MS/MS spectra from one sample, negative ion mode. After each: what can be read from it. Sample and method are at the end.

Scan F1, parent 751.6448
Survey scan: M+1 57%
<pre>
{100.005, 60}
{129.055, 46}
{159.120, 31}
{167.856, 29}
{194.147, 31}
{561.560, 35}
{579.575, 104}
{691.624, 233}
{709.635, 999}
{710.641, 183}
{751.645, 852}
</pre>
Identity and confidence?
Ion formula C46H87O7-; adduct and structure open. Estimated probability 0.96. Retention 18.3 min. Collision energy 30.
Annotated peaks: 129.055 C6H9O3- | 691.624 C44H83O5- (loss of C2H4O2) | 709.635 C44H85O6- (loss of C2H2O) | 751.645 C46H87O7- precursor

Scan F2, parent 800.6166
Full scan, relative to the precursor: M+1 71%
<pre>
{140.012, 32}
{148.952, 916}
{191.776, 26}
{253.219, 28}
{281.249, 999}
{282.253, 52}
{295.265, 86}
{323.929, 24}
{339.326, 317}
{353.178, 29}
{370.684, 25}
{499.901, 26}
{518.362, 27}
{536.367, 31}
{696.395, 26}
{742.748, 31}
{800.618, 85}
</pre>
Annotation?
phosphatidylethanolamine; PE 18:1_22:0; C45H88NO8P; [M-H]-. Double-bond positions are not determined. Retention 18.3 min. Collision energy 30.
Annotated peaks: 148.952 C2NO5P-• | 281.249 C18H33O2- | 295.265 C19H35O2- | 339.326 C22H43O2- | 800.618 C45H87NO8P- precursor

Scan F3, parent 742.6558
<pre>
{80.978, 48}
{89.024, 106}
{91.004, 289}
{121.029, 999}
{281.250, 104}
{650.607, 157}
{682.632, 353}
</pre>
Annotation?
[M+CH3COO]- of Cer 42:0;O4, C42H85NO5. Estimated probability 0.95. Retention 18.3 min. Collision energy 30.
Annotated peaks: 89.024 C3H5O3- | 91.004 C2H3O4- | 121.029 C7H5O2-

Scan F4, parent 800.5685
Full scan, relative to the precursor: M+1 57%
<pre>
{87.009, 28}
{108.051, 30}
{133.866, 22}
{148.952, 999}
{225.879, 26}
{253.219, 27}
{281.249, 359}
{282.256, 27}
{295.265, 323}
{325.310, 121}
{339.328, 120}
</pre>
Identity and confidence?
Unassigned. Retention 18.3 min. Collision energy 30.

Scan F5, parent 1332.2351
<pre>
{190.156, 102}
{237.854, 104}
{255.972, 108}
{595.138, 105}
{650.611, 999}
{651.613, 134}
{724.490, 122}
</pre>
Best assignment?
No annotation. Retention 18.3 min. Collision energy 30.

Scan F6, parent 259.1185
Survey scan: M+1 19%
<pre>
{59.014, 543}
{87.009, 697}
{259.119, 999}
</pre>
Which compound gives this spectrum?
Ion formula C12H19O6-; adduct and structure open. Estimated probability 0.98. Retention 18.3 min. Collision energy 30.
Annotated peaks: 59.014 C2H3O2- | 87.009 C3H3O3- | 259.119 C12H19O6- precursor

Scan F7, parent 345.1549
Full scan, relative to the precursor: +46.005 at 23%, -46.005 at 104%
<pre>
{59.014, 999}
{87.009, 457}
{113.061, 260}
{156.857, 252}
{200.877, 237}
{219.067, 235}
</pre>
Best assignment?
Ion formula C16H25O8-; adduct and structure open. Estimated probability 0.97. Retention 18.3 min. Collision energy 30.
Annotated peaks: 59.014 C2H3O2- | 87.009 C3H3O3- | 113.061 C6H9O2-

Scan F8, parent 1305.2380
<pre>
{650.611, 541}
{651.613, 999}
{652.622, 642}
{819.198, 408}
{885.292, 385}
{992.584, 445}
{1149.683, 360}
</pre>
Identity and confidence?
Unknown. Retention 18.3 min. Collision energy 30.

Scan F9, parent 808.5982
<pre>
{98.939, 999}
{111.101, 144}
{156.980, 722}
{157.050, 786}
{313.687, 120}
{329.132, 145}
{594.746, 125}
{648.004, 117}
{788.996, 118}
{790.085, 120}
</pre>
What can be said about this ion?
No annotation. Retention 18.3 min. Collision energy 30.

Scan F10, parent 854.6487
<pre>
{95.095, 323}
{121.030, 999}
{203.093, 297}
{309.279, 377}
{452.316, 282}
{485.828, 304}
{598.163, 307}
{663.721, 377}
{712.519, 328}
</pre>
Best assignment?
No confident match or formula. Retention 18.3 min. Collision energy 30.

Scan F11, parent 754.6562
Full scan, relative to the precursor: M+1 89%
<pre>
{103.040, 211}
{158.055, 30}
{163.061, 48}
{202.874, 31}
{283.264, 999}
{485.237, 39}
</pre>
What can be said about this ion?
C45H88NO7- fits the precursor and fragments; [M+CH3COO]- of C43H85NO5. Structure not assigned. Retention 18.3 min. Collision energy 30.
Annotated peaks: 103.040 C4H7O3- | 163.061 C6H11O5- | 283.264 C18H35O2-

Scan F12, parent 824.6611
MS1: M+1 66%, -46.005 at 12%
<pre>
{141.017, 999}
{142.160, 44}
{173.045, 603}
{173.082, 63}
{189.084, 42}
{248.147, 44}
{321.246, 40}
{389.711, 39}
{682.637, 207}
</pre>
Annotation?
Unknown. Retention 18.3 min. Collision energy 30.

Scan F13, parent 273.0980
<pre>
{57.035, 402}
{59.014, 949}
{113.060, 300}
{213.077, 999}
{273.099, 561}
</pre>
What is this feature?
Ion formula C12H17O7-; adduct and structure open. Estimated probability 0.92. Retention 18.4 min. Collision energy 30.
Annotated peaks: 57.035 C3H5O- | 59.014 C2H3O2- | 213.077 C10H13O5- (loss of C2H4O2) | 273.099 C12H17O7- precursor

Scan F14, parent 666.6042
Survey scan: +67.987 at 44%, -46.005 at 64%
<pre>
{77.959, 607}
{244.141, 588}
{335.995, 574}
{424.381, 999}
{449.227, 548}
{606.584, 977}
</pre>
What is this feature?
No annotation. Retention 18.4 min. Collision energy 30.

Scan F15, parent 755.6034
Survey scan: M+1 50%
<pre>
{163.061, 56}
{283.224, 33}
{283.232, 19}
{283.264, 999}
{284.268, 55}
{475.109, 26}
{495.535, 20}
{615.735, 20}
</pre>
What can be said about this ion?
No confident match or formula. Retention 18.4 min. Collision energy 30.

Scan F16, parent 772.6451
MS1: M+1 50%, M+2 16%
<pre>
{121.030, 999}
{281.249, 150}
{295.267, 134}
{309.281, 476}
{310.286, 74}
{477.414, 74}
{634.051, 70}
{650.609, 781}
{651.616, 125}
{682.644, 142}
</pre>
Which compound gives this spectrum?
Not annotated. Retention 18.4 min. Collision energy 30.

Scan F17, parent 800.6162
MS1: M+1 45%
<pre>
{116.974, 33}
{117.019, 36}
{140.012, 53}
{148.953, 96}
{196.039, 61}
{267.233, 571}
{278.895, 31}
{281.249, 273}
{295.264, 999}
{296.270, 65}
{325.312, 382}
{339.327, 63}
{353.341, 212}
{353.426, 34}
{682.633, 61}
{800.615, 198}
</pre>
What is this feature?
[M-H]- of PE 40:1, C45H88NO8P (rule-based lipid annotation). Retention 18.4 min. Collision energy 30.
Annotated peaks: 140.012 C2H7NO4P- | 267.233 C17H31O2- | 281.249 C18H33O2- | 295.264 C19H35O2- | 325.312 C21H41O2- | 339.327 C22H43O2- | 800.615 C45H87NO8P- precursor

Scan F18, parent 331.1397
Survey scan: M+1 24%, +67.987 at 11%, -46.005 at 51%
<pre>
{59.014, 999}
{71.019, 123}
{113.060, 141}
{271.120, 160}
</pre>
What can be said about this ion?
Ion formula C15H23O8-; adduct and structure open. Estimated probability 0.99. Retention 18.4 min. Collision energy 30.
Annotated peaks: 59.014 C2H3O2- | 113.060 C6H9O2-

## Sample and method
Organism or sample type: Caenorhabditis elegans
MS platform: Thermo Orbitrap ID-X Tribrid
Sample: method: negative mode lipidomics, C18; time: day 1 adult; genotype: osm-8(dr170) ptr-23(dr180) double mutant; material: whole worms (day 1 adults); medium: NGM plates with OP50, 51 mM NaCl; chromatography: Reversed phase; Thermo Accucore Vanquish C18+ UHPLC (100 x 2.1mm, 1.5um)
Study: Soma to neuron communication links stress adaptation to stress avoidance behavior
